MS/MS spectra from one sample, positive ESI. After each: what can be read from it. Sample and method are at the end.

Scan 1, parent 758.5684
184.073   100 C5H15NO4P+ / 535.367   10 / 392.076   9 / 135.928   9 / 343.015   9 / 151.909   8 / 214.831   8 / 154.138   8 / 55.979   8
-> Level 3: PC 34:2 | C42H80NO8P | [M+H]+. tR 7.2 min. CE 30.

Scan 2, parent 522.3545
184.073   100 C5H15NO4P+ / 104.106   44 C5H14NO+ / 69.957   6 / 504.344   6 C26H51NO6P+ (H2O lost) / 352.309   6 / 124.999   6 C2H6O4P+ / 173.785   5
-> lysophosphatidylcholine; LPC 18:1; C26H52NO7P; [M+H]+. The chain is known only by its carbons and double bonds. tR 7.7 min. CE 30.

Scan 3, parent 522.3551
184.073   100 C5H15NO4P+ / 86.096   7 C5H12N+ / 104.107   3 / 125.000   3
-> LPC 18:1, C26H52NO7P, [M+H]+; lysophosphatidylcholine by its class-specific fragments. tR 7.2 min. CE 30.

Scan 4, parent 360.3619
360.362   100 C25H46N+ (precursor) / 91.054   36 C7H7+ / 268.299   27 C18H38N+ (C7H8 lost) / 58.065   12 C3H8N+ / 92.009   1 / 53.910   1
-> Cetalkonium, CCCCCCCCCCCCCCCC[N+](C)(C)Cc1ccccc1 or a close isomer (C25H46N, [M]+). Confidence 0.97. tR 7.3 min. CE 30.
Ranked candidates for C25H46N [M]+: 97% Cetalkonium, CCCCCCCCCCCCCCCC[N+](C)(C)Cc1ccccc1; 3% none of these

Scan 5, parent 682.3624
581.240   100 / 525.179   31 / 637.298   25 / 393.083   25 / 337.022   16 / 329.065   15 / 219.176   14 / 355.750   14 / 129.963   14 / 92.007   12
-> Unassigned. tR 7.6 min. CE 30.

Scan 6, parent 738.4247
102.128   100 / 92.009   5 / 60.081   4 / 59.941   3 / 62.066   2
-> Unknown. tR 7.9 min. CE 30.

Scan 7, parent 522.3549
184.073   100 C5H15NO4P+ / 104.107   40 C5H14NO+ / 86.096   9 C5H12N+ / 124.999   5 C2H6O4P+ / 81.927   5 / 60.081   5 C3H10N+ / 92.011   5 / 156.809   4 / 289.252   4 / 126.935   4
-> Lipid: LPC 18:1 (C26H52NO7P, [M+H]+). tR 7.5 min. CE 30.

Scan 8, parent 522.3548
184.073   100 C5H15NO4P+ / 104.106   45 C5H14NO+ / 86.096   14 C5H12N+ / 522.347   12 / 316.902   7 / 380.204   7 / 397.139   6 / 59.958   6
-> Fragments are those of a lysophosphatidylcholine. Mass fits LPC 18:1, C26H52NO7P, as [M+H]+. Double-bond position and branching are not determined. tR 7.6 min. CE 30.

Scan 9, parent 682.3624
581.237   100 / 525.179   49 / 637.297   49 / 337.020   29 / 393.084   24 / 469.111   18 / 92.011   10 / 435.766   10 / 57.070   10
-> Unknown. tR 7.7 min. CE 30.

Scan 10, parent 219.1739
219.174   100 C15H23O+ (precursor) / 203.143   12 C14H19O+ (CH4 lost) / 161.132   1 C12H17+ (C3H6O lost)
-> The ion is C15H23O+. Confidence 0.99. tR 7.6 min. CE 30.

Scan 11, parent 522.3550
184.073   100 C5H15NO4P+ / 86.096   8 C5H12N+ / 104.106   5 C5H14NO+ / 124.999   3 / 60.081   2
-> Lipid: LPC 18:1 (C26H52NO7P, [M+H]+). tR 7.3 min. CE 30.

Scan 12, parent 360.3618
360.362   100 C25H46N+ (precursor) / 91.054   32 C7H7+ / 268.299   26 C18H38N+ (C7H8 lost) / 58.065   13 C3H8N+ / 92.010   1 / 144.822   1 / 69.893   1 / 280.802   1 / 63.970   1
-> Cetalkonium, CCCCCCCCCCCCCCCC[N+](C)(C)Cc1ccccc1 or a close isomer (C25H46N, [M]+). Confidence 0.97. tR 7.1 min. CE 30.
Ranked candidates for C25H46N [M]+: 97% Cetalkonium, CCCCCCCCCCCCCCCC[N+](C)(C)Cc1ccccc1; 3% none of these

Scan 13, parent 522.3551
184.073   100 C5H15NO4P+ / 86.096   7 C5H12N+
-> The ion is C26H53NO7P+. Confidence 1.00. tR 7.0 min. CE 30.

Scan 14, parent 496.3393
184.073   100 C5H15NO4P+ / 104.107   77 C5H14NO+ / 86.096   15 C5H12N+ / 496.336   9 C24H51NO7P+ (precursor) / 478.330   6 / 92.010   6 / 60.081   4 C3H10N+ / 125.000   4 / 313.273   3 / 214.848   2 / 118.919   2 / 78.976   2
-> [M+H]+ of LPC 16:0, C24H50NO7P (rule-based lipid annotation). tR 7.4 min. CE 30.

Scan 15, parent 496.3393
184.073   100 C5H15NO4P+ / 104.107   72 C5H14NO+ / 86.096   11 C5H12N+ / 496.336   9 C24H51NO7P+ (precursor) / 478.329   8 C24H49NO6P+ (H2O lost) / 125.000   4 C2H6O4P+ / 60.081   3 / 92.009   3 / 313.274   2
-> Fragments are those of a lysophosphatidylcholine. Mass fits LPC 16:0, C24H50NO7P, as [M+H]+. tR 7.3 min. CE 30.

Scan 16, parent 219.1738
219.174   100 C15H23O+ (precursor) / 203.143   12 C14H19O+ (CH4 lost) / 133.101   1 C10H13+ (C5H10O lost) / 121.101   1 C9H13+ (C6H10O lost)
-> The ion is C15H23O+. Confidence 1.00. tR 7.7 min. CE 30.
Ranked candidates for C15H22O [M+H]+: 9% 1-(3-methylbuta-1,3-dien-2-yloxy)adamantane, C=C(C)C(=C)OC12CC3CC(CC(C3)C1)C2; 7% 2,2,3,4,5,6,7-heptamethyl-4H-1-benzofuran, CC1=C2OC(C)(C)C(C)=C2C(C)C(C)=C1C; 6% CC=CC1CC=C2C(CCC(C)C2C=O)C1; 78% none of these

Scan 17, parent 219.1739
219.174   100 C15H23O+ (precursor) / 203.142   12 C14H19O+ (CH4 lost) / 121.100   1 C9H13+ (C6H10O lost) / 186.229   1 / 87.044   1 / 103.990   1 / 79.083   1
-> The ion is C15H23O+. Confidence 0.96. tR 8.1 min. CE 30.
Ranked candidates for C15H22O [M+H]+: 27% CC=CC1CC=C2C(CCC(C)C2C=O)C1; 5% C=C(C)C1(CCC=C=O)CCC(C)=CC1C; 68% none of these

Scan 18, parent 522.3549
184.073   100 C5H15NO4P+ / 104.107   15 C5H14NO+ / 86.096   8 C5H12N+ / 522.352   3 C26H53NO7P+ (precursor) / 124.999   2 / 92.008   2 / 60.081   2 / 397.296   2 / 352.886   2
-> Level 3: LPC 18:1 | C26H52NO7P | [M+H]+. tR 7.4 min. CE 30.

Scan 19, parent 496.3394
184.073   100 C5H15NO4P+ / 104.107   78 C5H14NO+ / 86.096   13 C5H12N+ / 496.337   11 C24H51NO7P+ (precursor) / 478.327   7 C24H49NO6P+ (H2O lost) / 60.081   4 / 125.000   3 / 313.273   2
-> Lipid: LPC 16:0 (C24H50NO7P, [M+H]+). tR 7.1 min. CE 30.

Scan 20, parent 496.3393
184.073   100 C5H15NO4P+ / 104.107   70 C5H14NO+ / 86.096   15 C5H12N+ / 496.334   9 C24H51NO7P+ (precursor) / 478.328   8 C24H49NO6P+ (H2O lost) / 125.000   5 C2H6O4P+ / 313.273   5 C19H37O3+ (C5H14NO4P lost) / 60.081   4 C3H10N+
-> [M+H]+ of LPC 16:0, C24H50NO7P (rule-based lipid annotation). tR 7.0 min. CE 30.

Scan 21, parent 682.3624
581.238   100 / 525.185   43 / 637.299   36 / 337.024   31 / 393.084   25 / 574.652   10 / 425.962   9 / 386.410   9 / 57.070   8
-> Unassigned. tR 7.8 min. CE 30.

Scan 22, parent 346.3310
346.331   100 C20H44NO3+ (precursor) / 298.309   36 C19H40NO+ (CH4O2 lost) / 118.085   6 C5H12NO2+ / 122.081   6 C4H12NO3+ / 92.008   5 / 74.060   5 C3H8NO+ / 60.980   4 / 58.079   3 / 54.976   3
-> The ion is C20H44NO3+. Confidence 1.00. tR 6.9 min. CE 30.
Ranked candidates for C20H44NO3 [M]+: 18% CCCCCCCCCCCCCCCC[N+](O)(CCO)CCO (in silico); 82% none of these

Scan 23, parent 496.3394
184.073   100 C5H15NO4P+ / 104.107   71 C5H14NO+ / 86.096   13 C5H12N+ / 496.339   10 C24H51NO7P+ (precursor) / 478.329   7 C24H49NO6P+ (H2O lost) / 60.081   4 / 313.273   4 / 125.000   3
-> LPC 16:0, C24H50NO7P, [M+H]+; lysophosphatidylcholine by its class-specific fragments. tR 6.9 min. CE 30.

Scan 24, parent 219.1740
219.174   100 C15H23O+ (precursor) / 203.142   12 C14H19O+ (CH4 lost) / 82.945   2 / 92.010   1 / 172.942   1 / 118.882   1
-> The ion is C15H23O+. Confidence 0.92. tR 8.2 min. CE 30.

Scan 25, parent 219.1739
219.174   100 C15H23O+ (precursor) / 203.143   12 C14H19O+ (CH4 lost) / 133.101   1 C10H13+ (C5H10O lost) / 121.100   1 C9H13+ (C6H10O lost) / 92.009   1
-> The ion is C15H23O+. Confidence 1.00. tR 7.4 min. CE 30.
Ranked candidates for C15H22O [M+H]+: 14% CC=CC1CC=C2C(CCC(C)C2C=O)C1; 8% C=C(C)C1C2CC(C)(C2=O)C2CCC(C)C12; 7% C=C(C)C1(CCC=C=O)CCC(C)=CC1C; 71% none of these

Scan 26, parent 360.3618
360.362   100 C25H46N+ (precursor) / 91.054   33 C7H7+ / 268.298   28 C18H38N+ (C7H8 lost) / 58.065   15 C3H8N+ / 345.259   2 / 109.984   1
-> Cetalkonium, CCCCCCCCCCCCCCCC[N+](C)(C)Cc1ccccc1 or a close isomer (C25H46N, [M]+). Class: Benzene and substituted derivatives. Confidence 0.97. tR 7.0 min. CE 30.
Ranked candidates for C25H46N [M]+: 97% Cetalkonium, CCCCCCCCCCCCCCCC[N+](C)(C)Cc1ccccc1; 3% none of these

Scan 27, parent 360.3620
360.362   100 C25H46N+ (precursor) / 268.300   33 C18H38N+ (C7H8 lost) / 91.054   31 C7H7+ / 58.065   13 C3H8N+ / 92.008   5 / 358.694   3 / 126.926   2 / 205.764   2
-> The ion is C25H46N+. Confidence 1.00. tR 7.4 min. CE 30.

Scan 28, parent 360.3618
360.362   100 C25H46N+ (precursor) / 91.054   36 C7H7+ / 268.299   29 C18H38N+ (C7H8 lost) / 58.065   13 C3H8N+ / 99.896   2 / 343.690   2 / 92.011   1
-> The ion is C25H46N+. Confidence 1.00. tR 6.9 min. CE 30.

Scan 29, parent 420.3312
171.137   100 C10H19O2+ / 57.070   13 C4H9+
-> C22H46NO6+; most likely C22H42O6 as [M+NH4]+. No structure assigned. Confidence 0.94. tR 8.1 min. CE 30.
Ranked candidates for C22H42O6 [M+NH4]+: 45% Triethylene glycol bis(2-ethylhexanoate), CCCCC(CC)C(=O)OCCOCCOCCOC(=O)C(CC)CCCC; 55% none of these

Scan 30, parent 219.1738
219.174   100 C15H23O+ (precursor) / 203.143   12 C14H19O+ (CH4 lost) / 92.011   1 / 80.885   1
-> The ion is C15H23O+. Confidence 0.96. tR 8.0 min. CE 30.

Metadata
Source: Mus musculus
MS platform: Thermo Q Exactive Orbitrap
Treatment: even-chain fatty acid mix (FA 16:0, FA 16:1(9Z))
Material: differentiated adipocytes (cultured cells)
Dose: 100 uM
Strain: 3T3-L1
Genotype: wild type
Time: 96 h
Study: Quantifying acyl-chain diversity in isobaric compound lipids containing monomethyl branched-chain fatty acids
